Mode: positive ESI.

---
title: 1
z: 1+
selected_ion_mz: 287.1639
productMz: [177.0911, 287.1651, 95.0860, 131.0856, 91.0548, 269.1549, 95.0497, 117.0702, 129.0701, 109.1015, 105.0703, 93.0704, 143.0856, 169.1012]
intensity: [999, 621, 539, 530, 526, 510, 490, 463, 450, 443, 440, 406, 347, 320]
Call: Ion formula C18H23O3+; adduct and structure open. Eluted at 580 s.
Assigned peaks: 287.1651: precursor | 269.1549: C18H21O2+ (loss of H2O) | 177.0911: C11H13O2+ | 169.1012: C13H13+ | 143.0856: C11H11+ | 131.0856: C10H11+ | 129.0701: C10H9+ | 117.0702: C9H9+ | 109.1015: C8H13+ | 105.0703: C8H9+ | 95.0860: C7H11+ | 95.0497: C6H7O+ | 93.0704: C7H9+ | 91.0548: C7H7+

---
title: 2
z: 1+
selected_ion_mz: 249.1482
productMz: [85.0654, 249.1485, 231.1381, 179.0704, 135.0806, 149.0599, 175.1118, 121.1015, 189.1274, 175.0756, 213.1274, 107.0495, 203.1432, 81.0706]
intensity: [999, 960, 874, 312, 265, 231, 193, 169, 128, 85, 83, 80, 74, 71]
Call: Ion C15H21O3+, likely [M+H]+ of C15H20O3; structure open. Eluted at 582 s.
Assigned peaks: 249.1485: precursor | 231.1381: C15H19O2+ (loss of H2O) | 213.1274: C15H17O+ (loss of 2 H2O) | 203.1432: C14H19O+ (loss of CH2O2) | 189.1274: C13H17O+ (loss of C2H4O2) | 179.0704: C10H11O3+ (loss of C5H10) | 175.1118: C12H15O+ (loss of C3H6O2) | 175.0756: C11H11O2+ (loss of C4H10O) | 149.0599: C9H9O2+ | 135.0806: C9H11O+ | 121.1015: C9H13+ | 107.0495: C7H7O+ | 85.0654: C5H9O+ | 81.0706: C6H9+

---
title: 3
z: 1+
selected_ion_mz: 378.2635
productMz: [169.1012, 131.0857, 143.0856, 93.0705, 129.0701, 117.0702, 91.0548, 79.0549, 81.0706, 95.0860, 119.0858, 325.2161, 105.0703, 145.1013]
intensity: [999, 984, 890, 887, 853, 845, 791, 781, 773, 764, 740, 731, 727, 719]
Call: Ion C22H36NO4+, likely [M+NH4]+ of C22H32O4; structure open. Eluted at 583 s.
Assigned peaks: 325.2161: C22H29O2+ (loss of 2 H2O + NH3) | 169.1012: C13H13+ | 145.1013: C11H13+ | 143.0856: C11H11+ | 131.0857: C10H11+ | 129.0701: C10H9+ | 119.0858: C9H11+ | 117.0702: C9H9+ | 105.0703: C8H9+ | 95.0860: C7H11+ | 93.0705: C7H9+ | 91.0548: C7H7+ | 81.0706: C6H9+ | 79.0549: C6H7+
Chance of each structure for C22H32O4 [M+NH4]+: Iloprost, CC#CCC(C)C(O)C=CC1C(O)CC2CC(=CCCCC(=O)O)CC21: 0.47 | not listed: 0.53

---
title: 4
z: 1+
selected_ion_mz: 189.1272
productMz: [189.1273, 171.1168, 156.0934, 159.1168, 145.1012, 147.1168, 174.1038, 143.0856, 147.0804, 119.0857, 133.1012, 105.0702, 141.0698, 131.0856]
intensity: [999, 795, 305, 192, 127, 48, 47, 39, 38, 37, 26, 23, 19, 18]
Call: Ion formula C13H17O+; adduct and structure open. Eluted at 585 s.
Assigned peaks: 189.1273: precursor | 171.1168: C13H15+ (loss of H2O) | 159.1168: C12H15+ (loss of CH2O) | 156.0934: C12H12+• | 147.1168: C11H15+ (loss of C2H2O) | 147.0804: C10H11O+ (loss of C3H6) | 145.1012: C11H13+ (loss of C2H4O) | 143.0856: C11H11+ (loss of C2H6O) | 119.0857: C9H11+ (loss of C4H6O)

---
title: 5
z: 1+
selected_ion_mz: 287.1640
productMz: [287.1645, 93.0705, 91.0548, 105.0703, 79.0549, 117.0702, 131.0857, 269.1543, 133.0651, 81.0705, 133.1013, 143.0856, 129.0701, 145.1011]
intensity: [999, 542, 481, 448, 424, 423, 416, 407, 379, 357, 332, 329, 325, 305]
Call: Ion formula C18H23O3+; adduct and structure open. Eluted at 587 s.
Assigned peaks: 287.1645: precursor | 269.1543: C18H21O2+ (loss of H2O) | 145.1011: C11H13+ | 143.0856: C11H11+ | 133.1013: C10H13+ | 133.0651: C9H9O+ | 131.0857: C10H11+ | 129.0701: C10H9+ | 117.0702: C9H9+ | 105.0703: C8H9+ | 93.0705: C7H9+ | 91.0548: C7H7+ | 81.0705: C6H9+ | 79.0549: C6H7+

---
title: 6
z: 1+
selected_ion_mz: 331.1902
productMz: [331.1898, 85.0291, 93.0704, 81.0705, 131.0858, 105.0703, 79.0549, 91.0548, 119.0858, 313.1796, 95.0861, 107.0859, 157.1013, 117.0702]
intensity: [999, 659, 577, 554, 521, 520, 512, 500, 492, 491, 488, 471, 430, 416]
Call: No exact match. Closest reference: 9-hydroxy-1,4a-dimethyl-7-propan-2-yl-2,3,4,9,10,10a-hexahydrophenanthrene-1-carboxylic acid, CC(C)c1ccc2c(c1)C(O)CC1C(C)(C(=O)O)CCCC21C ([M+H]+ 317.2111), shifted by +13.9793 (+O -H2). Ion C20H27O4+, neutral C20H26O4. The formula is firmer than the structure. Eluted at 588 s.
Assigned peaks: 331.1898: precursor | 157.1013: C12H13+ | 131.0858: C10H11+ | 119.0858: C9H11+ | 117.0702: C9H9+ | 107.0859: C8H11+ | 105.0703: C8H9+ | 95.0861: C7H11+ | 93.0704: C7H9+ | 91.0548: C7H7+ | 81.0705: C6H9+ | 79.0549: C6H7+

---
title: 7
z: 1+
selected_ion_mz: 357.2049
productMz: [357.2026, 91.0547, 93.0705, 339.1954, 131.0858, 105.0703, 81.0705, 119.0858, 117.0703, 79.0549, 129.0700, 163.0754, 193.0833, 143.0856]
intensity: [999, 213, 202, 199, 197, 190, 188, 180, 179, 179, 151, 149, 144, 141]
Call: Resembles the [M+H]+ spectrum of Gestoden (C#CC1(O)C=CC2C3CC=C4CC(=O)CCC4C3CCC21CC, m/z 311.2006); the precursor differs by +CH2O2. Ion C22H29O4+, neutral C22H28O4. The scaffold is a hypothesis. Eluted at 588 s.
Assigned peaks: 357.2026: precursor | 339.1954: C22H27O3+ (loss of H2O) | 163.0754: C10H11O2+ | 143.0856: C11H11+ | 131.0858: C10H11+ | 129.0700: C10H9+ | 119.0858: C9H11+ | 117.0703: C9H9+ | 105.0703: C8H9+ | 93.0705: C7H9+ | 91.0547: C7H7+ | 81.0705: C6H9+ | 79.0549: C6H7+

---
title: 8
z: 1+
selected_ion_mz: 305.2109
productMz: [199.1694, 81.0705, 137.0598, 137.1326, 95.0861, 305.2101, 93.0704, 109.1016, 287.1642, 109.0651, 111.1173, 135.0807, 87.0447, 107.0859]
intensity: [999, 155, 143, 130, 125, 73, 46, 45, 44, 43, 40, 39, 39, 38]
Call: Ion formula C19H29O3+; adduct and structure open. Eluted at 590 s.
Assigned peaks: 305.2101: precursor | 199.1694: C12H23O2+ | 137.1326: C10H17+ | 137.0598: C8H9O2+ | 109.1016: C8H13+ | 109.0651: C7H9O+ | 95.0861: C7H11+ | 93.0704: C7H9+ | 81.0705: C6H9+

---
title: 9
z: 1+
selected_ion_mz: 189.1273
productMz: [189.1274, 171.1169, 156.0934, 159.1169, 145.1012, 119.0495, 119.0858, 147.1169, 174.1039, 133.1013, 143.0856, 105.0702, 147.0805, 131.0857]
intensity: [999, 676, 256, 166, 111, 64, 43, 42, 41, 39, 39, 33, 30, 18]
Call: Ion formula C13H17O+; adduct and structure open. Eluted at 591 s.
Assigned peaks: 189.1274: precursor | 171.1169: C13H15+ (loss of H2O) | 159.1169: C12H15+ (loss of CH2O) | 156.0934: C12H12+• | 147.1169: C11H15+ (loss of C2H2O) | 147.0805: C10H11O+ (loss of C3H6) | 145.1012: C11H13+ (loss of C2H4O) | 143.0856: C11H11+ (loss of C2H6O) | 133.1013: C10H13+ (loss of C3H4O) | 119.0858: C9H11+ (loss of C4H6O) | 119.0495: C8H7O+ (loss of C5H10) | 105.0702: C8H9+ (loss of C5H8O)

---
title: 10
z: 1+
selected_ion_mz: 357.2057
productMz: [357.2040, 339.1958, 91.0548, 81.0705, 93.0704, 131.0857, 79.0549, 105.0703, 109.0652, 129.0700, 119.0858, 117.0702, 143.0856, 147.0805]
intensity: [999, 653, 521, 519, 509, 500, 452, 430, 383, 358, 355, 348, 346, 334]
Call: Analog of Gestoden (C#CC1(O)C=CC2C3CC=C4CC(=O)CCC4C3CCC21CC); mass difference +46.0055, +CH2O2. Likely C22H28O4, observed as [M+H]+. Treat the relationship as a lead only. Eluted at 594 s.
Assigned peaks: 357.2040: precursor | 339.1958: C22H27O3+ (loss of H2O) | 147.0805: C10H11O+ | 143.0856: C11H11+ | 131.0857: C10H11+ | 129.0700: C10H9+ | 119.0858: C9H11+ | 117.0702: C9H9+ | 109.0652: C7H9O+ | 105.0703: C8H9+ | 93.0704: C7H9+ | 91.0548: C7H7+ | 81.0705: C6H9+ | 79.0549: C6H7+

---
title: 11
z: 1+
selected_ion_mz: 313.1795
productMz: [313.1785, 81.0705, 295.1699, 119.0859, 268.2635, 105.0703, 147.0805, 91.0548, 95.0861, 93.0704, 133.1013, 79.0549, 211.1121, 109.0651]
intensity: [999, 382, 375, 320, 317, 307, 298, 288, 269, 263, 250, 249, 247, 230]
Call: Ion formula C20H25O3+; adduct and structure open. Eluted at 595 s.
Assigned peaks: 313.1785: precursor | 295.1699: C20H23O2+ (loss of H2O) | 211.1121: C15H15O+ | 147.0805: C10H11O+ | 133.1013: C10H13+ | 119.0859: C9H11+ | 109.0651: C7H9O+ | 105.0703: C8H9+ | 95.0861: C7H11+ | 93.0704: C7H9+ | 91.0548: C7H7+ | 81.0705: C6H9+ | 79.0549: C6H7+

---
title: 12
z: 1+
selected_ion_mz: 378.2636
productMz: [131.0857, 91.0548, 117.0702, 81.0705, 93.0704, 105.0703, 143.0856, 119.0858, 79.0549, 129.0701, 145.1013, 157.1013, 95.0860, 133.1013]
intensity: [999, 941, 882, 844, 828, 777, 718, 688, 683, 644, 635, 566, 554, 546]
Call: Ion formula C22H36NO4+; adduct and structure open. Eluted at 595 s.
Assigned peaks: 157.1013: C12H13+ | 145.1013: C11H13+ | 143.0856: C11H11+ | 133.1013: C10H13+ | 131.0857: C10H11+ | 129.0701: C10H9+ | 119.0858: C9H11+ | 117.0702: C9H9+ | 105.0703: C8H9+ | 95.0860: C7H11+ | 93.0704: C7H9+ | 91.0548: C7H7+ | 81.0705: C6H9+ | 79.0549: C6H7+

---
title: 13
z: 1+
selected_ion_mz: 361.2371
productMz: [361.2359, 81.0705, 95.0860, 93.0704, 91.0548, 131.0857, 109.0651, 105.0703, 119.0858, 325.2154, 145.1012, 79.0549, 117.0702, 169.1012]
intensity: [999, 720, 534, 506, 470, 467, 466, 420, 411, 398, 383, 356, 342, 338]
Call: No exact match. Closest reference: 5-[2-(furan-3-yl)ethyl]-8a-(hydroxymethyl)-5,6-dimethyl-3,4,4a,6,7,8-hexahydronaphthalene-1-carboxylic acid, CC1CCC2(CO)C(C(=O)O)=CCCC2C1(C)CCc1ccoc1 ([M+H]+ 333.2060), shifted by +28.0313 (+C2H4). So [M+H]+ of C22H32O4. The link is tentative. Eluted at 596 s.
Assigned peaks: 361.2359: precursor | 325.2154: C22H29O2+ (loss of 2 H2O) | 169.1012: C13H13+ | 145.1012: C11H13+ | 131.0857: C10H11+ | 119.0858: C9H11+ | 117.0702: C9H9+ | 109.0651: C7H9O+ | 105.0703: C8H9+ | 95.0860: C7H11+ | 93.0704: C7H9+ | 91.0548: C7H7+ | 81.0705: C6H9+ | 79.0549: C6H7+

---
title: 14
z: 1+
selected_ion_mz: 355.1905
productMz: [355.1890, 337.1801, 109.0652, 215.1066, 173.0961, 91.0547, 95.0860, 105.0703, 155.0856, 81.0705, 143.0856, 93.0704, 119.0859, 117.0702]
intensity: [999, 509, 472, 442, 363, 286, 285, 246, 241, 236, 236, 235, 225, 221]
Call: Level 3: related to the [M+H]+ ion of Gestoden, C#CC1(O)C=CC2C3CC=C4CC(=O)CCC4C3CCC21CC, with +CO2 (+43.9898 Da). That gives C22H26O4 ([M+H]+). The link is tentative. Eluted at 596 s.
Assigned peaks: 355.1890: precursor | 337.1801: C22H25O3+ (loss of H2O) | 215.1066: C14H15O2+ | 155.0856: C12H11+ | 143.0856: C11H11+ | 119.0859: C9H11+ | 117.0702: C9H9+ | 109.0652: C7H9O+ | 105.0703: C8H9+ | 95.0860: C7H11+ | 93.0704: C7H9+ | 91.0547: C7H7+ | 81.0705: C6H9+

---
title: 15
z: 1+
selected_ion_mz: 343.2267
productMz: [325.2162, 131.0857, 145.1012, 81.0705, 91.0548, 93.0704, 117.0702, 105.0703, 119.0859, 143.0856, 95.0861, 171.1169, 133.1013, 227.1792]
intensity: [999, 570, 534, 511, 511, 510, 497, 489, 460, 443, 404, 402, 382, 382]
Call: Ion formula C22H31O3+; adduct and structure open. Eluted at 597 s.
Assigned peaks: 325.2162: C22H29O2+ (loss of H2O) | 227.1792: C17H23+ | 171.1169: C13H15+ | 145.1012: C11H13+ | 143.0856: C11H11+ | 133.1013: C10H13+ | 131.0857: C10H11+ | 119.0859: C9H11+ | 117.0702: C9H9+ | 105.0703: C8H9+ | 95.0861: C7H11+ | 93.0704: C7H9+ | 91.0548: C7H7+ | 81.0705: C6H9+

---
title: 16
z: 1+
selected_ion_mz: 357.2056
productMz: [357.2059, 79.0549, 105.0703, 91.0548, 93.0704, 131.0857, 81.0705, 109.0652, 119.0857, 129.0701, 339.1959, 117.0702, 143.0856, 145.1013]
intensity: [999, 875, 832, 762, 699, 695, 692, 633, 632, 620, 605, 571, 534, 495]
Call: Ion formula C22H29O4+; adduct and structure open. Eluted at 601 s.
Assigned peaks: 357.2059: precursor | 339.1959: C22H27O3+ (loss of H2O) | 145.1013: C11H13+ | 143.0856: C11H11+ | 131.0857: C10H11+ | 129.0701: C10H9+ | 119.0857: C9H11+ | 117.0702: C9H9+ | 109.0652: C7H9O+ | 105.0703: C8H9+ | 93.0704: C7H9+ | 91.0548: C7H7+ | 81.0705: C6H9+ | 79.0549: C6H7+

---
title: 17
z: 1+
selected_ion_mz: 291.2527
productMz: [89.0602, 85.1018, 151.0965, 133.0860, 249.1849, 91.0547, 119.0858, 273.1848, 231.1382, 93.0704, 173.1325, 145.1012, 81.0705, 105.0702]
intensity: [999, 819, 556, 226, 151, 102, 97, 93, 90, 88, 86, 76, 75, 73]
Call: Ion C16H35O4+, likely [M+H]+ of C16H34O4; structure open. Eluted at 603 s.
Assigned peaks: 151.0965: C6H15O4+ | 119.0858: C9H11+ | 105.0702: C8H9+ | 93.0704: C7H9+ | 91.0547: C7H7+ | 85.1018: C6H13+ | 81.0705: C6H9+
Chance of each structure for C16H34O4 [M+H]+: 2-[2-(2-decoxyethoxy)ethoxy]ethanol, CCCCCCCCCCOCCOCCOCCO: 0.30 | 2-[2-[2-(8-methylnonoxy)ethoxy]ethoxy]ethanol, CC(C)CCCCCCCOCCOCCOCCO: 0.16 | 2-[2-[2-(7-methylnonoxy)ethoxy]ethoxy]ethanol, CCC(C)CCCCCCOCCOCCOCCO: 0.06 | 2-[2-[2-(3-methylnonoxy)ethoxy]ethoxy]ethanol, CCCCCCC(C)CCOCCOCCOCCO: 0.06 | not listed: 0.42

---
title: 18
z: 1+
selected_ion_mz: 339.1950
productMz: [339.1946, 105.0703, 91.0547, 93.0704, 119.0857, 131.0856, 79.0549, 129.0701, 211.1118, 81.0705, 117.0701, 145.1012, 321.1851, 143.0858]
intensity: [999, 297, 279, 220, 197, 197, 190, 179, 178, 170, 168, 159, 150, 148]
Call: Ion formula C22H27O3+; adduct and structure open. Eluted at 607 s.
Assigned peaks: 339.1946: precursor | 321.1851: C22H25O2+ (loss of H2O) | 211.1118: C15H15O+ | 145.1012: C11H13+ | 143.0858: C11H11+ | 131.0856: C10H11+ | 129.0701: C10H9+ | 119.0857: C9H11+ | 117.0701: C9H9+ | 105.0703: C8H9+ | 93.0704: C7H9+ | 91.0547: C7H7+ | 81.0705: C6H9+ | 79.0549: C6H7+

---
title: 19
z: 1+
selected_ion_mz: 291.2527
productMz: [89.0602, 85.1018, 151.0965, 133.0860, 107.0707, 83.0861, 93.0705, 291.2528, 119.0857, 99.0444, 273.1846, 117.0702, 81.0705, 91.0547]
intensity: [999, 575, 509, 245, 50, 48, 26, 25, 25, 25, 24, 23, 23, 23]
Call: Ion C16H35O4+, likely [M+H]+ of C16H34O4; structure open. Eluted at 609 s.
Assigned peaks: 291.2528: precursor | 151.0965: C6H15O4+ | 107.0707: C4H11O3+ | 85.1018: C6H13+ | 83.0861: C6H11+
Chance of each structure for C16H34O4 [M+H]+: 2-[2-(2-decoxyethoxy)ethoxy]ethanol, CCCCCCCCCCOCCOCCOCCO: 0.30 | 2-[2-[2-(8-methylnonoxy)ethoxy]ethoxy]ethanol, CC(C)CCCCCCCOCCOCCOCCO: 0.16 | 2-[2-[2-(7-methylnonoxy)ethoxy]ethoxy]ethanol, CCC(C)CCCCCCOCCOCCOCCO: 0.06 | 2-[2-[2-(3-methylnonoxy)ethoxy]ethoxy]ethanol, CCCCCCC(C)CCOCCOCCOCCO: 0.06 | not listed: 0.42

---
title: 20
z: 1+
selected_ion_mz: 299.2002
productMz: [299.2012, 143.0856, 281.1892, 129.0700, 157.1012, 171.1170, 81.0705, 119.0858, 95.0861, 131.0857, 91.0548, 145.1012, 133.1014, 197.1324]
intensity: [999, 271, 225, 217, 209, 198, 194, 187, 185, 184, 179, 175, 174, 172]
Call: Ion formula C20H27O2+; adduct and structure open. Eluted at 610 s.
Assigned peaks: 299.2012: precursor | 281.1892: C20H25O+ (loss of H2O) | 197.1324: C15H17+ | 171.1170: C13H15+ | 157.1012: C12H13+ | 145.1012: C11H13+ | 143.0856: C11H11+ | 133.1014: C10H13+ | 131.0857: C10H11+ | 129.0700: C10H9+ | 119.0858: C9H11+ | 95.0861: C7H11+ | 91.0548: C7H7+ | 81.0705: C6H9+

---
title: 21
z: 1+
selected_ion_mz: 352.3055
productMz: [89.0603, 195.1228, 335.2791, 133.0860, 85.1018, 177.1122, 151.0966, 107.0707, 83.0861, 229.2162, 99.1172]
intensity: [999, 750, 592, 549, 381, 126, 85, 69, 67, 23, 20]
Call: Ion C18H42NO5+, likely [M+NH4]+ of C18H38O5; structure open. Eluted at 610 s.
Assigned peaks: 335.2791: C18H39O5+ (loss of NH3) | 195.1228: C8H19O5+ | 151.0966: C6H15O4+ | 107.0707: C4H11O3+ | 85.1018: C6H13+ | 83.0861: C6H11+
Chance of each structure for C18H38O5 [M+NH4]+: 2-[2-[2-(2-decoxyethoxy)ethoxy]ethoxy]ethanol, CCCCCCCCCCOCCOCCOCCOCCO: 0.37 | 2-[2-[2-[2-(8-methylnonoxy)ethoxy]ethoxy]ethoxy]ethanol, CC(C)CCCCCCCOCCOCCOCCOCCO: 0.05 | not listed: 0.58

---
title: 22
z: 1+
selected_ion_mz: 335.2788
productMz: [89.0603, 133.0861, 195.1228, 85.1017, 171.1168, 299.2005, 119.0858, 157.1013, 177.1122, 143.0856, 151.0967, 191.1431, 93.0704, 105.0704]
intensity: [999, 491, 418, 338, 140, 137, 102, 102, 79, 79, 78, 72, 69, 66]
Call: Ion C18H39O5+, likely [M+H]+ of C18H38O5; structure open. Likely class: Organooxygen compounds. Eluted at 612 s.
Assigned peaks: 195.1228: C8H19O5+ | 151.0967: C6H15O4+ | 119.0858: C9H11+ | 105.0704: C8H9+ | 93.0704: C7H9+ | 85.1017: C6H13+
Chance of each structure for C18H38O5 [M+H]+: 2-[2-[2-(2-decoxyethoxy)ethoxy]ethoxy]ethanol, CCCCCCCCCCOCCOCCOCCOCCO: 0.17 | not listed: 0.83

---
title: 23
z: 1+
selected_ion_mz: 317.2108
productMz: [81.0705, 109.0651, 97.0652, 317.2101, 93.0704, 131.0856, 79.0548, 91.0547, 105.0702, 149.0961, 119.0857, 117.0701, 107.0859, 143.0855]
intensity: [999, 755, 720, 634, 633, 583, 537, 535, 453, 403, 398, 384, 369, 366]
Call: Ion C20H29O3+, likely [M+H]+ of C20H28O3; structure open. Eluted at 613 s.
Assigned peaks: 317.2101: precursor | 149.0961: C10H13O+ | 143.0855: C11H11+ | 131.0856: C10H11+ | 119.0857: C9H11+ | 117.0701: C9H9+ | 109.0651: C7H9O+ | 107.0859: C8H11+ | 105.0702: C8H9+ | 97.0652: C6H9O+ | 93.0704: C7H9+ | 91.0547: C7H7+ | 81.0705: C6H9+ | 79.0548: C6H7+
Chance of each structure for C20H28O3 [M+H]+: CCC=CC=COC=CC=CCC=CCC=CCCCC(=O)O: 0.07 | CC=CC1CC2OC2C1C=CCC=CCC=CCCCC(=O)O: 0.04 | CCC=CCC1C(=O)C=CC1CC=CCC=CCCCC(=O)O: 0.04 | not listed: 0.85

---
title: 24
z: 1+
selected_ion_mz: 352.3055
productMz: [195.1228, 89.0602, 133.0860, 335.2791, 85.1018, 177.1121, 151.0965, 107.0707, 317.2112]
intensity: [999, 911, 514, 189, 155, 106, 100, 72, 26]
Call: Ion C18H42NO5+, likely [M+NH4]+ of C18H38O5; structure open. Eluted at 617 s.
Assigned peaks: 335.2791: C18H39O5+ (loss of NH3) | 195.1228: C8H19O5+ | 151.0965: C6H15O4+ | 107.0707: C4H11O3+ | 85.1018: C6H13+
Chance of each structure for C18H38O5 [M+NH4]+: 2-[2-[2-(2-decoxyethoxy)ethoxy]ethoxy]ethanol, CCCCCCCCCCOCCOCCOCCOCCO: 0.37 | 2-[2-[2-[2-(8-methylnonoxy)ethoxy]ethoxy]ethoxy]ethanol, CC(C)CCCCCCCOCCOCCOCCOCCO: 0.05 | not listed: 0.58

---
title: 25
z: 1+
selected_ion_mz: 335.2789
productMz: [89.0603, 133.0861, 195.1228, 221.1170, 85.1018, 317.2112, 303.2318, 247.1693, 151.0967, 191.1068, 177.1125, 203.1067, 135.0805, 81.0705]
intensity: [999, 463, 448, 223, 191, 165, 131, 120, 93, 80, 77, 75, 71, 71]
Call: Ion C18H39O5+, likely [M+H]+ of C18H38O5; structure open. Eluted at 618 s.
Assigned peaks: 195.1228: C8H19O5+ | 151.0967: C6H15O4+ | 135.0805: C9H11O+ | 85.1018: C6H13+ | 81.0705: C6H9+
Chance of each structure for C18H38O5 [M+H]+: 2-[2-[2-(2-decoxyethoxy)ethoxy]ethoxy]ethanol, CCCCCCCCCCOCCOCCOCCOCCO: 0.30 | 2-[2-[2-[2-(3-methylnonoxy)ethoxy]ethoxy]ethoxy]ethanol, CCCCCCC(C)CCOCCOCCOCCOCCO: 0.07 | 2-[2-[2-[2-(8-methylnonoxy)ethoxy]ethoxy]ethoxy]ethanol, CC(C)CCCCCCCOCCOCCOCCOCCO: 0.06 | 2-[2-[2-[2-(7-methylnonoxy)ethoxy]ethoxy]ethoxy]ethanol, CCC(C)CCCCCCOCCOCCOCCOCCO: 0.03 | not listed: 0.54

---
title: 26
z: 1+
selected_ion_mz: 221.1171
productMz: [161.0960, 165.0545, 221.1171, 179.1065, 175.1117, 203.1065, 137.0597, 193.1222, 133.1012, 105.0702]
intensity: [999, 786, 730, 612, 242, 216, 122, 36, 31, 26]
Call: Ion formula C13H17O3+; adduct and structure open. Eluted at 618 s.
Assigned peaks: 221.1171: precursor | 203.1065: C13H15O2+ (loss of H2O) | 179.1065: C11H15O2+ (loss of C2H2O) | 175.1117: C12H15O+ (loss of CH2O2) | 165.0545: C9H9O3+ (loss of C4H8) | 161.0960: C11H13O+ (loss of C2H4O2) | 137.0597: C8H9O2+ (loss of C5H8O)

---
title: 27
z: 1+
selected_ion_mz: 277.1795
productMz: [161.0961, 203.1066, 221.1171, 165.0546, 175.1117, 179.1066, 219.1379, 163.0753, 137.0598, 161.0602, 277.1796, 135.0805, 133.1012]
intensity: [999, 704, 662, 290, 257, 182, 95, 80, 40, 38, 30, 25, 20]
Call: Ion formula C17H25O3+; adduct and structure open. Eluted at 619 s.
Assigned peaks: 277.1796: precursor | 221.1171: C13H17O3+ (loss of C4H8) | 219.1379: C14H19O2+ (loss of C3H6O) | 203.1066: C13H15O2+ (loss of C4H10O) | 179.1066: C11H15O2+ (loss of C6H10O) | 175.1117: C12H15O+ | 165.0546: C9H9O3+ | 163.0753: C10H11O2+ | 161.0961: C11H13O+
Chance of each structure for C17H24O3 [M+H]+: CC(C)(C)C1=CC(=CC(=O)CO)C=C(C(C)(C)C)C1=O: 0.10 | not listed: 0.90

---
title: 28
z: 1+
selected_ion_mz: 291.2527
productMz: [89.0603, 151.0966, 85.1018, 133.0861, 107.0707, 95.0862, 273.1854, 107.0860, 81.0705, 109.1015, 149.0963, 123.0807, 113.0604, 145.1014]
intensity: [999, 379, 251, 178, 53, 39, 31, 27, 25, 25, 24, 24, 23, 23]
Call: Ion C16H35O4+, likely [M+H]+ of C16H34O4; structure open. Likely class: Organooxygen compounds. Eluted at 621 s.
Assigned peaks: 151.0966: C6H15O4+ | 107.0707: C4H11O3+ | 85.1018: C6H13+
Chance of each structure for C16H34O4 [M+H]+: 2-[2-(2-decoxyethoxy)ethoxy]ethanol, CCCCCCCCCCOCCOCCOCCO: 0.30 | 2-[2-[2-(8-methylnonoxy)ethoxy]ethoxy]ethanol, CC(C)CCCCCCCOCCOCCOCCO: 0.16 | 2-[2-[2-(7-methylnonoxy)ethoxy]ethoxy]ethanol, CCC(C)CCCCCCOCCOCCOCCO: 0.06 | 2-[2-[2-(3-methylnonoxy)ethoxy]ethoxy]ethanol, CCCCCCC(C)CCOCCOCCOCCO: 0.06 | not listed: 0.42

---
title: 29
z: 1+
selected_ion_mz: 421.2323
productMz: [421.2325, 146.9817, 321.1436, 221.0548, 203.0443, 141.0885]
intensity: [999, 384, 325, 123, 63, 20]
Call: Ion C18H39NaO7P+, likely [M+Na]+ of C18H39O7P; structure open. Eluted at 622 s.
Assigned peaks: 421.2325: precursor | 321.1436: C12H27NaO6P+ | 221.0548: C6H15NaO5P+ | 203.0443: C6H13NaO4P+ | 146.9817: C2H5NaO4P+ | 141.0885: C6H14NaO2+
Chance of each structure for C18H39O7P [M+Na]+: Tri(butoxyethyl)phosphate, CCCCOCCOP(=O)(OCCOCCCC)OCCOCCCC: 0.17 | not listed: 0.83

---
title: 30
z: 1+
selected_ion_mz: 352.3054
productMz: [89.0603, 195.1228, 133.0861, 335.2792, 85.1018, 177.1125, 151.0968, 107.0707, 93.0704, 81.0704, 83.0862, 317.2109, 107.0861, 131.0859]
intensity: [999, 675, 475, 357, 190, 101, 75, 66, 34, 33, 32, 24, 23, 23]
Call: Ion C18H42NO5+, likely [M+NH4]+ of C18H38O5; structure open. Eluted at 622 s.
Assigned peaks: 335.2792: C18H39O5+ (loss of NH3) | 195.1228: C8H19O5+ | 151.0968: C6H15O4+ | 107.0707: C4H11O3+ | 85.1018: C6H13+
Chance of each structure for C18H38O5 [M+NH4]+: 2-[2-[2-(2-decoxyethoxy)ethoxy]ethoxy]ethanol, CCCCCCCCCCOCCOCCOCCOCCO: 0.37 | 2-[2-[2-[2-(8-methylnonoxy)ethoxy]ethoxy]ethoxy]ethanol, CC(C)CCCCCCCOCCOCCOCCOCCO: 0.05 | not listed: 0.58

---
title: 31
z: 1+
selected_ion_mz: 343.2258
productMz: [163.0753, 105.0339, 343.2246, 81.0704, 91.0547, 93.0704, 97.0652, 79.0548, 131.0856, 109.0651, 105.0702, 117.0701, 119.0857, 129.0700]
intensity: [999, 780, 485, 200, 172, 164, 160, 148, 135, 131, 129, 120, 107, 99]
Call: Ion formula C22H31O3+; adduct and structure open. Eluted at 625 s.
Assigned peaks: 343.2246: precursor | 163.0753: C10H11O2+ | 131.0856: C10H11+ | 129.0700: C10H9+ | 119.0857: C9H11+ | 117.0701: C9H9+ | 109.0651: C7H9O+ | 105.0702: C8H9+ | 105.0339: C7H5O+ | 97.0652: C6H9O+ | 93.0704: C7H9+ | 91.0547: C7H7+ | 81.0704: C6H9+ | 79.0548: C6H7+

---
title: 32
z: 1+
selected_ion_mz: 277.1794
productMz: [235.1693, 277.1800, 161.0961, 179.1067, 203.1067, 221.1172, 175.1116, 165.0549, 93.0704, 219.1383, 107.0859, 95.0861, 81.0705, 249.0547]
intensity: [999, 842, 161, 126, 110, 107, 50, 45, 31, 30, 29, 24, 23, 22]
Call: Ion formula C17H25O3+; adduct and structure open. Eluted at 626 s.
Assigned peaks: 277.1800: precursor | 235.1693: C15H23O2+ (loss of C2H2O) | 221.1172: C13H17O3+ (loss of C4H8) | 203.1067: C13H15O2+ (loss of C4H10O) | 179.1067: C11H15O2+ (loss of C6H10O) | 175.1116: C12H15O+ | 165.0549: C9H9O3+ | 161.0961: C11H13O+

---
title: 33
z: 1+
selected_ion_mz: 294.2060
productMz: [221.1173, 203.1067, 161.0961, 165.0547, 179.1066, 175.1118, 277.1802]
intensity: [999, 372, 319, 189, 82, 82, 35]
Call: Ion formula C17H28NO3+; adduct and structure open. Eluted at 626 s.
Assigned peaks: 221.1173: C13H17O3+ (loss of C4H11N) | 179.1066: C11H15O2+ | 175.1118: C12H15O+ | 165.0547: C9H9O3+ | 161.0961: C11H13O+

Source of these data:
Organism listed for the study: Lingulodinium
MS platform: Q Exactive
Method: positive mode
Setting: coastal pier, red tide bloom
Material: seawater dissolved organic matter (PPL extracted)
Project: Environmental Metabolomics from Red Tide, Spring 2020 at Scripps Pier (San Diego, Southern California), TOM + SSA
